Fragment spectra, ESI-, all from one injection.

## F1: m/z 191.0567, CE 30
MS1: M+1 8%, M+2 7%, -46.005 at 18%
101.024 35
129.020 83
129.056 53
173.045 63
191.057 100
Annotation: Ion formula C7H11O6-; adduct and structure open. Estimated probability 1.00. RT 176 s.
Peak formulas, by exact mass: 191.057 precursor; 173.045 C7H9O5- (H2O lost); 129.056 C6H9O3- (CH2O3 lost); 129.020 C5H5O4- (C2H6O2 lost); 101.024 C4H5O3- (C3H6O3 lost)

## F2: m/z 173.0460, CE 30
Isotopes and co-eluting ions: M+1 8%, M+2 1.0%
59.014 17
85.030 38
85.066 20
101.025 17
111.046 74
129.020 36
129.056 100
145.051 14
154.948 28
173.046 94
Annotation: Ion formula C7H9O5-; adduct and structure open. Estimated probability 1.00. RT 188 s.
Peak formulas, by exact mass: 173.046 precursor; 145.051 C6H9O4- (CO lost); 129.056 C6H9O3- (CO2 lost); 129.020 C5H5O4- (C2H4O lost); 111.046 C6H7O2- (CH2O3 lost); 101.025 C4H5O3- (C3H4O2 lost); 85.066 C5H9O- (C2O4 lost); 85.030 C4H5O2- (C3H4O3 lost); 59.014 C2H3O2-

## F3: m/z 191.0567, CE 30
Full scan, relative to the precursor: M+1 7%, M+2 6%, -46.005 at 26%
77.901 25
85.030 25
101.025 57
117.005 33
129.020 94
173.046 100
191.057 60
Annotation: Ion formula C7H11O6-; adduct and structure open. Estimated probability 1.00. RT 181 s.
Peak formulas, by exact mass: 191.057 precursor; 173.046 C7H9O5- (H2O lost); 129.020 C5H5O4- (C2H6O2 lost); 101.025 C4H5O3- (C3H6O3 lost); 85.030 C4H5O2-

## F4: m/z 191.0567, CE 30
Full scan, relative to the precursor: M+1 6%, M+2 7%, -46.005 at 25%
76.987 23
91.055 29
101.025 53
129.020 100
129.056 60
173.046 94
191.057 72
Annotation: Ion formula C7H11O6-; adduct and structure open. Estimated probability 1.00. RT 163 s.
Peak formulas, by exact mass: 191.057 precursor; 173.046 C7H9O5- (H2O lost); 129.056 C6H9O3- (CH2O3 lost); 129.020 C5H5O4- (C2H6O2 lost); 101.025 C4H5O3- (C3H6O3 lost); 76.987 CHO4-

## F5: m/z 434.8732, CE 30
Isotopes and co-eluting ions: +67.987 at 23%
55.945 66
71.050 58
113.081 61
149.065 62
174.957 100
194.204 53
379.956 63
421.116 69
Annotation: Unknown. RT 185 s.

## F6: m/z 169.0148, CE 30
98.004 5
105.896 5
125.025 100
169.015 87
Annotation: C7H5O5-; most likely C7H6O5 as [M-H]-. No structure assigned. Estimated probability 0.97. RT 167 s.
Peak formulas, by exact mass: 169.015 precursor; 125.025 C6H5O3- (CO2 lost)
Candidates for C7H6O5 [M-H]-, with the chance of each: Gallic acid, O=C(O)c1cc(O)c(O)c(O)c1, p=37%; Phloroglucinol carboxylic acid, O=C(O)c1c(O)cc(O)cc1O, p=11%; not listed, p=52%

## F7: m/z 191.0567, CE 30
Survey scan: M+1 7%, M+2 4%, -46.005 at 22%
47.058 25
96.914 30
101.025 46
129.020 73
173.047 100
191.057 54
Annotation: Ion formula C7H11O6-; adduct and structure open. Estimated probability 0.99. RT 172 s.
Peak formulas, by exact mass: 191.057 precursor; 173.047 C7H9O5- (H2O lost); 129.020 C5H5O4- (C2H6O2 lost); 101.025 C4H5O3- (C3H6O3 lost)

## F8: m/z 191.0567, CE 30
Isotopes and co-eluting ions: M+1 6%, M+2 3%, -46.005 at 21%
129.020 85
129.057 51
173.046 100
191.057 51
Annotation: Ion formula C7H11O6-; adduct and structure open. Estimated probability 1.00. RT 194 s.
Peak formulas, by exact mass: 191.057 precursor; 173.046 C7H9O5- (H2O lost); 129.020 C5H5O4- (C2H6O2 lost)

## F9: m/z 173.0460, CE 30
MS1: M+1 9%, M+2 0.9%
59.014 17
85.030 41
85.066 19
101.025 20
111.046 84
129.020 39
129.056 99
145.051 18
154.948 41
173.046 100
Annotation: Ion formula C7H9O5-; adduct and structure open. Estimated probability 1.00. RT 170 s.
Peak formulas, by exact mass: 173.046 precursor; 145.051 C6H9O4- (CO lost); 129.056 C6H9O3- (CO2 lost); 129.020 C5H5O4- (C2H4O lost); 111.046 C6H7O2- (CH2O3 lost); 101.025 C4H5O3- (C3H4O2 lost); 85.066 C5H9O- (C2O4 lost); 85.030 C4H5O2- (C3H4O3 lost); 59.014 C2H3O2-

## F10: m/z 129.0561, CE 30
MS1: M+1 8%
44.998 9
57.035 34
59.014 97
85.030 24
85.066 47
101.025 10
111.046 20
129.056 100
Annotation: Ion formula C6H9O3-; adduct and structure open. Estimated probability 1.00. RT 192 s.
Peak formulas, by exact mass: 129.056 precursor; 111.046 C6H7O2- (H2O lost); 101.025 C4H5O3- (C2H4 lost); 85.066 C5H9O- (CO2 lost); 85.030 C4H5O2- (C2H4O lost); 59.014 C2H3O2- (C4H6O lost); 57.035 C3H5O- (C3H4O2 lost); 44.998 CHO2- (C5H8O lost)

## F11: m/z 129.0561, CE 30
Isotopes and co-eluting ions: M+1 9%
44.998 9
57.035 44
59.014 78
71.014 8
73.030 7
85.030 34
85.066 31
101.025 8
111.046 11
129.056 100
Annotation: Ion formula C6H9O3-; adduct and structure open. Estimated probability 1.00. RT 166 s.
Peak formulas, by exact mass: 129.056 precursor; 111.046 C6H7O2- (H2O lost); 101.025 C4H5O3- (C2H4 lost); 85.066 C5H9O- (CO2 lost); 85.030 C4H5O2- (C2H4O lost); 73.030 C3H5O2- (C3H4O lost); 71.014 C3H3O2- (C3H6O lost); 59.014 C2H3O2- (C4H6O lost); 57.035 C3H5O- (C3H4O2 lost); 44.998 CHO2- (C5H8O lost)

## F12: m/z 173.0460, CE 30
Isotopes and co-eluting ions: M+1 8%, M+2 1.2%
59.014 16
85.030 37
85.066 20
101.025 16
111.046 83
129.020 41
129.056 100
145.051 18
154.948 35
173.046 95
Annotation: Ion formula C7H9O5-; adduct and structure open. Estimated probability 1.00. RT 179 s.
Peak formulas, by exact mass: 173.046 precursor; 145.051 C6H9O4- (CO lost); 129.056 C6H9O3- (CO2 lost); 129.020 C5H5O4- (C2H4O lost); 111.046 C6H7O2- (CH2O3 lost); 101.025 C4H5O3- (C3H4O2 lost); 85.066 C5H9O- (C2O4 lost); 85.030 C4H5O2- (C3H4O3 lost); 59.014 C2H3O2-

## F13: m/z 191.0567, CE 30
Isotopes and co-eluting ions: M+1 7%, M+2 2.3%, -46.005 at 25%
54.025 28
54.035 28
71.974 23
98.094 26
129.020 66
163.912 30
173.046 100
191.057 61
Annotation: Ion formula C7H11O6-; adduct and structure open. Estimated probability 1.00. RT 189 s.
Peak formulas, by exact mass: 191.057 precursor; 173.046 C7H9O5- (H2O lost); 129.020 C5H5O4- (C2H6O2 lost)

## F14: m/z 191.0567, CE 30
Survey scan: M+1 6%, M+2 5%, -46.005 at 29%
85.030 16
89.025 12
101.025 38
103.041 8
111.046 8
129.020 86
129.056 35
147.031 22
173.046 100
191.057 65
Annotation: Ion formula C7H11O6-; adduct and structure open. Estimated probability 1.00. RT 198 s.
Peak formulas, by exact mass: 191.057 precursor; 173.046 C7H9O5- (H2O lost); 147.031 C5H7O5- (C2H4O lost); 129.056 C6H9O3- (CH2O3 lost); 129.020 C5H5O4- (C2H6O2 lost); 111.046 C6H7O2- (CH4O4 lost); 103.041 C4H7O3- (C3H4O3 lost); 101.025 C4H5O3- (C3H6O3 lost); 89.025 C3H5O3-; 85.030 C4H5O2-

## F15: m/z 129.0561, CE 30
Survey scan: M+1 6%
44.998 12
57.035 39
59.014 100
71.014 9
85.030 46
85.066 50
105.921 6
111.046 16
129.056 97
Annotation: Ion formula C6H9O3-; adduct and structure open. Estimated probability 1.00. RT 175 s.
Peak formulas, by exact mass: 129.056 precursor; 111.046 C6H7O2- (H2O lost); 85.066 C5H9O- (CO2 lost); 85.030 C4H5O2- (C2H4O lost); 71.014 C3H3O2- (C3H6O lost); 59.014 C2H3O2- (C4H6O lost); 57.035 C3H5O- (C3H4O2 lost); 44.998 CHO2- (C5H8O lost)

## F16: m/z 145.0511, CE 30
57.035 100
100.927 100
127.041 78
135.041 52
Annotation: Ion formula C6H9O4-; adduct and structure open. Estimated probability 0.99. RT 181 s.
Peak formulas, by exact mass: 127.041 C6H7O3- (H2O lost); 57.035 C3H5O- (C3H4O3 lost)

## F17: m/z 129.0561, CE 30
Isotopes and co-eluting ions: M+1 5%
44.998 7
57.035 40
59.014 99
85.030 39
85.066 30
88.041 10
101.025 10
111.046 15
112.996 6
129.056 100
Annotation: Ion formula C6H9O3-; adduct and structure open. Estimated probability 1.00. RT 171 s.
Peak formulas, by exact mass: 129.056 precursor; 111.046 C6H7O2- (H2O lost); 101.025 C4H5O3- (C2H4 lost); 85.066 C5H9O- (CO2 lost); 85.030 C4H5O2- (C2H4O lost); 59.014 C2H3O2- (C4H6O lost); 57.035 C3H5O- (C3H4O2 lost); 44.998 CHO2- (C5H8O lost)

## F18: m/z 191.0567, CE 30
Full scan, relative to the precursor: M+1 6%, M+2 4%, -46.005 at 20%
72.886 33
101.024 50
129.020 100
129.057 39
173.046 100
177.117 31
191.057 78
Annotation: Ion formula C7H11O6-; adduct and structure open. Estimated probability 1.00. RT 185 s.
Peak formulas, by exact mass: 191.057 precursor; 173.046 C7H9O5- (H2O lost); 129.020 C5H5O4- (C2H6O2 lost); 101.024 C4H5O3- (C3H6O3 lost)

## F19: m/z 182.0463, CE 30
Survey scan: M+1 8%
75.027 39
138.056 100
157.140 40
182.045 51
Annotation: C8H8NO4-; most likely C8H9NO4 as [M-H]-. No structure assigned. Estimated probability 0.93. RT 177 s.
Peak formulas, by exact mass: 182.045 precursor; 138.056 C7H8NO2- (CO2 lost)
Candidates for C8H9NO4 [M-H]-, with the chance of each: Dihydroxyphenylglycine, NC(C(=O)O)c1cc(O)cc(O)c1, p=30%; not listed, p=70%

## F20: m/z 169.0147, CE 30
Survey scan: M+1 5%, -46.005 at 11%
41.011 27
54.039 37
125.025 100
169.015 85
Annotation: Ion formula C7H5O5-; adduct and structure open. Estimated probability 1.00. RT 189 s.
Peak formulas, by exact mass: 169.015 precursor; 125.025 C6H5O3- (CO2 lost)

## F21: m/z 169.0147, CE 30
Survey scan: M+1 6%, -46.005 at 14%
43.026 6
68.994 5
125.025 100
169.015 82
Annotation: Ion formula C7H5O5-; adduct and structure open. Estimated probability 1.00. RT 172 s.
Peak formulas, by exact mass: 169.015 precursor; 125.025 C6H5O3- (CO2 lost)

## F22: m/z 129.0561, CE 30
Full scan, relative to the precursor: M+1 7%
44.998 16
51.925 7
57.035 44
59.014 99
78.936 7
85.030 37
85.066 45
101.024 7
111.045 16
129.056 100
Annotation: Ion formula C6H9O3-; adduct and structure open. Estimated probability 1.00. RT 179 s.
Peak formulas, by exact mass: 129.056 precursor; 111.045 C6H7O2- (H2O lost); 101.024 C4H5O3- (C2H4 lost); 85.066 C5H9O- (CO2 lost); 85.030 C4H5O2- (C2H4O lost); 59.014 C2H3O2- (C4H6O lost); 57.035 C3H5O- (C3H4O2 lost); 44.998 CHO2- (C5H8O lost)

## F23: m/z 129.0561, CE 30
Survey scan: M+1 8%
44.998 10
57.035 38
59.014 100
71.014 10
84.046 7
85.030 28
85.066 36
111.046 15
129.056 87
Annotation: Ion formula C6H9O3-; adduct and structure open. Estimated probability 1.00. RT 184 s.
Peak formulas, by exact mass: 129.056 precursor; 111.046 C6H7O2- (H2O lost); 85.066 C5H9O- (CO2 lost); 85.030 C4H5O2- (C2H4O lost); 71.014 C3H3O2- (C3H6O lost); 59.014 C2H3O2- (C4H6O lost); 57.035 C3H5O- (C3H4O2 lost); 44.998 CHO2- (C5H8O lost)

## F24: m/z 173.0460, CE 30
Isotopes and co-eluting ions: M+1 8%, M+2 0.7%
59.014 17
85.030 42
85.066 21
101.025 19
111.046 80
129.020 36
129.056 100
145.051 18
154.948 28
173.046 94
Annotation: Ion formula C7H9O5-; adduct and structure open. Estimated probability 1.00. RT 192 s.
Peak formulas, by exact mass: 173.046 precursor; 145.051 C6H9O4- (CO lost); 129.056 C6H9O3- (CO2 lost); 129.020 C5H5O4- (C2H4O lost); 111.046 C6H7O2- (CH2O3 lost); 101.025 C4H5O3- (C3H4O2 lost); 85.066 C5H9O- (C2O4 lost); 85.030 C4H5O2- (C3H4O3 lost); 59.014 C2H3O2-

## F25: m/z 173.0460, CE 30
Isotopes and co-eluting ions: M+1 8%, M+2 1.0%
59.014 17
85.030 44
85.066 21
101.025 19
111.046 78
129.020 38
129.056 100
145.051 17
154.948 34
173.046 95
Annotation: Ion formula C7H9O5-; adduct and structure open. Estimated probability 1.00. RT 175 s.
Peak formulas, by exact mass: 173.046 precursor; 145.051 C6H9O4- (CO lost); 129.056 C6H9O3- (CO2 lost); 129.020 C5H5O4- (C2H4O lost); 111.046 C6H7O2- (CH2O3 lost); 101.025 C4H5O3- (C3H4O2 lost); 85.066 C5H9O- (C2O4 lost); 85.030 C4H5O2- (C3H4O3 lost); 59.014 C2H3O2-

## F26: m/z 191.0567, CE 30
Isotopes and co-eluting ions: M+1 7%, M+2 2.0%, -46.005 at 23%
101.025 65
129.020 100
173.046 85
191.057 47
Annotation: Ion formula C7H11O6-; adduct and structure open. Estimated probability 1.00. RT 168 s.
Peak formulas, by exact mass: 191.057 precursor; 173.046 C7H9O5- (H2O lost); 129.020 C5H5O4- (C2H6O2 lost); 101.025 C4H5O3- (C3H6O3 lost)

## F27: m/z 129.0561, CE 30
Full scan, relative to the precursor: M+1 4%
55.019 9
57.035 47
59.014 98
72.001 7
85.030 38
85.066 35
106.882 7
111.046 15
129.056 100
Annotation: Ion formula C6H9O3-; adduct and structure open. Estimated probability 1.00. RT 188 s.
Peak formulas, by exact mass: 129.056 precursor; 111.046 C6H7O2- (H2O lost); 85.066 C5H9O- (CO2 lost); 85.030 C4H5O2- (C2H4O lost); 59.014 C2H3O2- (C4H6O lost); 57.035 C3H5O- (C3H4O2 lost); 55.019 C3H3O- (C3H6O2 lost)

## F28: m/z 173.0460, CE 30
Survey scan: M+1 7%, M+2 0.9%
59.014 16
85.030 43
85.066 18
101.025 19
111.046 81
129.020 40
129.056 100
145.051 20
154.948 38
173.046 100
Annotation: Ion formula C7H9O5-; adduct and structure open. Estimated probability 1.00. RT 162 s.
Peak formulas, by exact mass: 173.046 precursor; 145.051 C6H9O4- (CO lost); 129.056 C6H9O3- (CO2 lost); 129.020 C5H5O4- (C2H4O lost); 111.046 C6H7O2- (CH2O3 lost); 101.025 C4H5O3- (C3H4O2 lost); 85.066 C5H9O- (C2O4 lost); 85.030 C4H5O2- (C3H4O3 lost); 59.014 C2H3O2-

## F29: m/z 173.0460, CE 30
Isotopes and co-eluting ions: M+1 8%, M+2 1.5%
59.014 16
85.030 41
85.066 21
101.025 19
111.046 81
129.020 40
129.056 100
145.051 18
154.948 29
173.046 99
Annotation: Ion formula C7H9O5-; adduct and structure open. Estimated probability 1.00. RT 196 s.
Peak formulas, by exact mass: 173.046 precursor; 145.051 C6H9O4- (CO lost); 129.056 C6H9O3- (CO2 lost); 129.020 C5H5O4- (C2H4O lost); 111.046 C6H7O2- (CH2O3 lost); 101.025 C4H5O3- (C3H4O2 lost); 85.066 C5H9O- (C2O4 lost); 85.030 C4H5O2- (C3H4O3 lost); 59.014 C2H3O2-

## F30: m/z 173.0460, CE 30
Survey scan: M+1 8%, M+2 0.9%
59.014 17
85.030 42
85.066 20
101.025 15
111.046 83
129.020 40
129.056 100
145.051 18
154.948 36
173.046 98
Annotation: Ion formula C7H9O5-; adduct and structure open. Estimated probability 1.00. RT 183 s.
Peak formulas, by exact mass: 173.046 precursor; 145.051 C6H9O4- (CO lost); 129.056 C6H9O3- (CO2 lost); 129.020 C5H5O4- (C2H4O lost); 111.046 C6H7O2- (CH2O3 lost); 101.025 C4H5O3- (C3H4O2 lost); 85.066 C5H9O- (C2O4 lost); 85.030 C4H5O2- (C3H4O3 lost); 59.014 C2H3O2-

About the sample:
Acquired on: Thermo Orbitrap Exploris 120
This injection: treatment: thermophilic isolate inoculated, 55 C for 48 hours; material: sterilized milk culture; method: negative ion mode; strain: isolate GR1; group: thermophile; chromatography: Reversed phase; ACQUITY UPLC HSS T3 (150 x 2.1mm,1.8um)
Project: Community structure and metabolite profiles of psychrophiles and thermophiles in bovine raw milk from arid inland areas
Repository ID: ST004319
